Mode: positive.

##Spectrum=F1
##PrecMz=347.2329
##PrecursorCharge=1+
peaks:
[123.0553,2] C6H7N2O+
[130.0652,5] C9H8N+
[136.0631,3] C7H8N2O+•
[146.0601,2] C9H8NO+
[149.0711,11] C8H9N2O+
[159.0680,3] C10H9NO+•
[161.0711,2] C9H9N2O+
[174.0551,3] C10H8NO2+
[175.0868,8] C10H11N2O+
[192.0656,10] C10H10NO3+
[208.0844,2] C10H12N2O3+•
[209.0921,2] C10H13N2O3+
[218.0815,17] C12H12NO3+
[221.0923,15] C11H13N2O3+
[230.1904,1] C16H24N+
[244.2059,2] C17H26N+
[270.1851,5] C18H24NO+
[287.2116,8] C18H27N2O+
[304.2271,2] C19H30NO2+
[329.2221,2] C20H29N2O2+
[330.2061,7] C20H28NO3+
[347.2334,100] precursor
$$$$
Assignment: Likely formula C20H30N2O3 ([M+H]+, ion C20H31N2O3+). It comes off at 260 s.

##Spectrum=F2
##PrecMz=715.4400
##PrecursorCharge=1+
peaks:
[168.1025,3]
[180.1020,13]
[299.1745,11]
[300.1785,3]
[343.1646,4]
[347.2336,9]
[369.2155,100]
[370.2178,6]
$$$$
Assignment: Unknown. It comes off at 261 s.

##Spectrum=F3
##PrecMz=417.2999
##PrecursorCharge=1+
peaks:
[81.0701,20] C6H9+
[93.0701,16] C7H9+
[95.0856,22] C7H11+
[107.0856,30] C8H11+
[109.1013,19] C8H13+
[119.0856,16] C9H11+
[121.1013,23] C9H13+
[133.1012,19] C10H13+
[135.1168,12] C10H15+
[145.1014,17] C11H13+
[147.1169,19] C11H15+
[159.1170,13] C12H15+
[161.1326,18] C12H17+
[199.1483,12]
[201.1636,19] C15H21+
[213.1641,13]
[215.1798,28] C16H23+
[335.2730,16]
[353.2844,100] C25H37O+
[363.2688,25] C26H35O+
[381.2790,50] C26H37O2+
[399.2892,39] C26H39O3+
$$$$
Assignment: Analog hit: Deoxycholic acid | CC(CCC(=O)O)C1CCC2C3CCC4CC(O)CCC4(C)C3CC(O)C12C | [M+H-H2O]+ | delta +42.0106 | +C2H2O. Ion formula C26H41O4+. The scaffold is a hypothesis. It comes off at 264 s.

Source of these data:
Organism: Homo sapiens
Instrument: Q Exactive
Study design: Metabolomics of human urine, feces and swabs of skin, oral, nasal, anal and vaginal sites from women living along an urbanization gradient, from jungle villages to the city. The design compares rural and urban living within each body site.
Extract: ethanol-water (9:1)
Material: feces
Clinical group: healthy
Method: C18 positive ESI, Q Exactive
Data set: Amerindians UrbanizationGradient
